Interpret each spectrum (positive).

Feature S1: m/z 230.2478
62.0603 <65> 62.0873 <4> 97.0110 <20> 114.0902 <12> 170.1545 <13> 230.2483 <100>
C14H32NO+; most likely C14H31NO as [M+H]+. No structure assigned. Estimated probability 0.95. RT = 16.6 min.
Peak assignments: 230.2483 = precursor | 62.0603 = C2H8NO+

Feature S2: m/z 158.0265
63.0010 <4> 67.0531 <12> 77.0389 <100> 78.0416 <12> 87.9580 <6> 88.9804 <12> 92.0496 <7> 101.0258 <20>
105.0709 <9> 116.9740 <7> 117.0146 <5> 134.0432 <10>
Composition C6H8NO2S+; not identified further. Estimated probability 0.94. RT = 15.4 min.
Peak assignments: 92.0496 = C6H6N+ loss of H2O2S | 77.0389 = C6H5+ loss of H3NO2S

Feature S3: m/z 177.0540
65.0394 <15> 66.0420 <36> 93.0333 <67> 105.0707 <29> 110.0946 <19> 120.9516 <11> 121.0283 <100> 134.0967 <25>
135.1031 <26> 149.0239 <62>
C10H9O3+; most likely C10H8O3 as [M+H]+. No structure assigned. Estimated probability 0.94. RT = 16.2 min.
Peak assignments: 149.0239 = C8H5O3+ loss of C2H4 | 121.0283 = C7H5O2+ loss of C3H4O | 105.0707 = C8H9+ loss of C2O3 | 93.0333 = C6H5O+ loss of C4H4O2 | 65.0394 = C5H5+

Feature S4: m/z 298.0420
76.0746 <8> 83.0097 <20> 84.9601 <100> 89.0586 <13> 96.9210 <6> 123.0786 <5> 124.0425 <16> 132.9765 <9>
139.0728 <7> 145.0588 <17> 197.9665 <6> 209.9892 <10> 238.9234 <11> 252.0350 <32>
Not annotated. RT = 15.5 min

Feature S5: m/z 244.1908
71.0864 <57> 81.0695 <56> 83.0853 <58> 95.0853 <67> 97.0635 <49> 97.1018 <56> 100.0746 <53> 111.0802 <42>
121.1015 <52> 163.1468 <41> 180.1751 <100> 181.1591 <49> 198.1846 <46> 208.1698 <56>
C13H26NO3+; most likely C13H25NO3 as [M+H]+. No structure assigned. Class: Fatty Acyls. Estimated probability 0.94. RT = 15.5 min.
Peak assignments: 208.1698 = C13H22NO+ loss of 2 H2O | 198.1846 = C12H24NO+ loss of CH2O2 | 181.1591 = C12H21O+ loss of CH5NO2 | 180.1751 = C12H22N+ loss of CH2O2 + H2O | 121.1015 = C9H13+ | 111.0802 = C7H11O+ | 100.0746 = C5H10NO+ | 97.1018 = C7H13+ | 95.0853 = C7H11+ | 83.0853 = C6H11+ | 81.0695 = C6H9+ | 71.0864 = C5H11+
Candidates for C13H25NO3 [M+H]+, with the chance of each: 13-amino-13-oxotridecanoic acid, NC(=O)CCCCCCCCCCCC(=O)O (in silico) (0.17) | other (0.83)

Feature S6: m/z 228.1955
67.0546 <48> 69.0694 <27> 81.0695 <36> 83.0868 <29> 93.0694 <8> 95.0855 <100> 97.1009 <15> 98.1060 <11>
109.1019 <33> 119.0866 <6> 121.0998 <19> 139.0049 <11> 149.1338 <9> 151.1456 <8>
Composition C13H26NO2+; not identified further. Estimated probability 1.00. RT = 15.9 min.
Peak assignments: 109.1019 = C8H13+ | 97.1009 = C7H13+ | 95.0855 = C7H11+ | 93.0694 = C7H9+ | 81.0695 = C6H9+ | 69.0694 = C5H9+ | 67.0546 = C5H7+

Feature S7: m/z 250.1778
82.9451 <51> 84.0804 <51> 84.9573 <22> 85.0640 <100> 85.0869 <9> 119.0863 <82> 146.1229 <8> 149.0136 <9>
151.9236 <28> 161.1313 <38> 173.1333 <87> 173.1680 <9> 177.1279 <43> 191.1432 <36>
Composition C13H25NNaO2+; not identified further. This ion alone may not settle the call. Estimated probability 0.96. RT = 15.9 min.
Peak assignments: 191.1432 = C13H19O+ loss of H6NNaO | 177.1279 = C12H17O+ loss of CH8NNaO | 173.1333 = C13H17+ loss of H8NNaO2 | 119.0863 = C9H11+ | 85.0640 = C5H9O+ | 84.0804 = C5H10N+

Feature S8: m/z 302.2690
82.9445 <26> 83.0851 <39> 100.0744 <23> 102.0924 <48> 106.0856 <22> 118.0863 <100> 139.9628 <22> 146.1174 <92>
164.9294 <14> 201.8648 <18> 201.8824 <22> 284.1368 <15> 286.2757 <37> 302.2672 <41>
Composition C17H36NO3+; not identified further. Estimated probability 0.90. RT = 16.2 min.
Peak assignments: 302.2672 = precursor | 146.1174 = C7H16NO2+ | 118.0863 = C5H12NO2+ | 106.0856 = C4H12NO2+ | 83.0851 = C6H11+

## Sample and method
Species: Homo sapiens
Instrument: 6540 Q-TOF LC/MS
Preparation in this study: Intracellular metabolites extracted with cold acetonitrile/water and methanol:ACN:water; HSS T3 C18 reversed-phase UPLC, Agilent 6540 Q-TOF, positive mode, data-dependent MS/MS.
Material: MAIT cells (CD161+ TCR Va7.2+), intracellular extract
Treatment: anti-CD3/CD28 antibodies
Time: 16 h
Study: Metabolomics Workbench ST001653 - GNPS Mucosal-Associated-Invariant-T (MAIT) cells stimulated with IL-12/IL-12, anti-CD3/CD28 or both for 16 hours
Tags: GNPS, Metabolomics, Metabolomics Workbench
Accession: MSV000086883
